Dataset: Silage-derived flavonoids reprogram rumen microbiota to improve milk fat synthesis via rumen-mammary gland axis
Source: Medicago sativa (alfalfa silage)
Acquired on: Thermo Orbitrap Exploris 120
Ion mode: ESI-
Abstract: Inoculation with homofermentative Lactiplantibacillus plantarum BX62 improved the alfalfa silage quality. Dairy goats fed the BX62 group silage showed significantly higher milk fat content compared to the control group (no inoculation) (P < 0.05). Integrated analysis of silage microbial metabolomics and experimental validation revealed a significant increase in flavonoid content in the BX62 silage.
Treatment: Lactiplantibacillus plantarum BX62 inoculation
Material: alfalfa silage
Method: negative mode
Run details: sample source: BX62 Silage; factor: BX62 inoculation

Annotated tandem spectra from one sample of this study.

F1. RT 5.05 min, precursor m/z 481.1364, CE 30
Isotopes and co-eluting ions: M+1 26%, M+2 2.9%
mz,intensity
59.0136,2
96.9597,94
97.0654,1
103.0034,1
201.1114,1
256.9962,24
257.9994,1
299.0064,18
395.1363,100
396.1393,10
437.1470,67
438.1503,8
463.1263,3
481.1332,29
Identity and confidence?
Ion C19H29O12S-, likely [M-H]- of C19H30O12S; structure open. Confidence 0.95.
Peak formulas, by exact mass: 96.9597: HO4S-; 256.9962: C6H9O9S-; 299.0064: C8H11O10S-; 395.1363: C16H27O9S- (C3H2O3 lost); 437.1470: C18H29O10S- (CO2 lost); 481.1332: C19H29O12S- precursor

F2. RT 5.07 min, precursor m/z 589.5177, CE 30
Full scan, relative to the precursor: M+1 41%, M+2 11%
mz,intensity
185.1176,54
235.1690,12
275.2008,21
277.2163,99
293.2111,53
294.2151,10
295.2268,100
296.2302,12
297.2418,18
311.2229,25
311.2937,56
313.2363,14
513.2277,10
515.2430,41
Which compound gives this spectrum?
Ion formula C38H69O4-; adduct and structure open. Likely class: Fatty Acyls. Confidence 0.99.
Peak formulas, by exact mass: 185.1176: C10H17O3-; 235.1690: C15H23O2-; 275.2008: C18H27O2-; 277.2163: C18H29O2-; 293.2111: C18H29O3-; 295.2268: C18H31O3-; 297.2418: C18H33O3-; 311.2937: C20H39O2-; 313.2363: C18H33O4-

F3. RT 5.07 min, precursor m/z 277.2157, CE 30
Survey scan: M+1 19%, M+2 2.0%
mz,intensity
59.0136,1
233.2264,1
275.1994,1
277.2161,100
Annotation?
Ion formula C18H29O2-; adduct and structure open. Likely class: Fatty Acyls. May be an in-source fragment. Confidence 1.00.
Peak formulas, by exact mass: 59.0136: C2H3O2-; 233.2264: C17H29- (CO2 lost); 277.2161: C18H29O2- precursor

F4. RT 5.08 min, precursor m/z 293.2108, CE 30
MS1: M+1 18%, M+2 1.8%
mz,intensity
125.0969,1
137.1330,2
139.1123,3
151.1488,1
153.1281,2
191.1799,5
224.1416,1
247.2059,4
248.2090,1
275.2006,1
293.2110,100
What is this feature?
Ion formula C18H29O3-; adduct and structure open. Likely class: Fatty Acyls. Confidence 1.00.
Peak formulas, by exact mass: 125.0969: C8H13O-; 137.1330: C10H17-; 139.1123: C9H15O-; 151.1488: C11H19-; 153.1281: C10H17O-; 191.1799: C14H23-; 224.1416: C13H20O3-•; 247.2059: C17H27O- (CH2O2 lost); 275.2006: C18H27O2- (H2O lost); 293.2110: C18H29O3- precursor

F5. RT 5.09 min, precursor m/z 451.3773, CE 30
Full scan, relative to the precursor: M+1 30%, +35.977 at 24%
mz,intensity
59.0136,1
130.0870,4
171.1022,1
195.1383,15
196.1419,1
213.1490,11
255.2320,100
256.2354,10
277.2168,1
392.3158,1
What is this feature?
Ion C28H51O4-, likely [M-H]- of C28H52O4; structure open. Confidence 0.98.
Candidates for C28H52O4 [M-H]-, with the chance of each: CCCC=CC(CCCCCC(=O)O)OC(=O)CCCCCCCCCCCCCCC (in silico), p=6%; CCCCCCC=CCC(CC(=O)O)OC(=O)CCCCCCCCCCCCCCC (in silico), p=4%; something else, p=90%
Peak formulas, by exact mass: 195.1383: C12H19O2-; 213.1490: C12H21O3-; 255.2320: C16H31O2-

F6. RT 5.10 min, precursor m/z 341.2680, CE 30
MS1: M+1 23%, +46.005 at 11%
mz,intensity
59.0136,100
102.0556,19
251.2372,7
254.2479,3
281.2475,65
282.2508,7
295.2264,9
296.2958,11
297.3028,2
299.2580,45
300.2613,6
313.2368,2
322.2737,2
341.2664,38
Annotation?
Ion formula C20H37O4-; adduct and structure open. Likely class: Fatty Acyls. Confidence 1.00.
Peak formulas, by exact mass: 59.0136: C2H3O2-; 251.2372: C17H31O- (C3H6O3 lost); 281.2475: C18H33O2- (C2H4O2 lost); 295.2264: C18H31O3- (C2H6O lost); 299.2580: C18H35O3- (C2H2O lost); 341.2664: C20H37O4- precursor

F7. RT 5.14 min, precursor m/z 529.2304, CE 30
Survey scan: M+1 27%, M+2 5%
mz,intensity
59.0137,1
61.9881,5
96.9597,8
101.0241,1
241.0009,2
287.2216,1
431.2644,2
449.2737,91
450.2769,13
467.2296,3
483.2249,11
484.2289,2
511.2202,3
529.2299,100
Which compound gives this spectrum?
Ion formula C22H41O12S-; adduct and structure open. Confidence 0.95.
Peak formulas, by exact mass: 96.9597: HO4S-; 449.2737: C22H41O9- (SO3 lost); 483.2249: C21H39O10S- (CH2O2 lost); 529.2299: C22H41O12S- precursor

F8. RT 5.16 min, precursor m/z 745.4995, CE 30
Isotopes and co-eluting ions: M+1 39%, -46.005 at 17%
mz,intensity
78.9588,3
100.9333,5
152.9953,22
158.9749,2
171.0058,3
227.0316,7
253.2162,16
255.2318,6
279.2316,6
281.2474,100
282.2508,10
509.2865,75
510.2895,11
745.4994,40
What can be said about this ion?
phosphatidylglycerol (or its isomer BMP); PG 34:2; C40H75O10P; [M-H]-. Sum composition; the individual chains are not resolved.
Peak formulas, by exact mass: 152.9953: C3H6O5P-; 227.0316: C6H12O7P-; 253.2162: C16H29O2-; 255.2318: C16H31O2-; 279.2316: C18H31O2-; 281.2474: C18H33O2-; 509.2865: C24H46O9P-; 745.4994: C40H74O10P- precursor
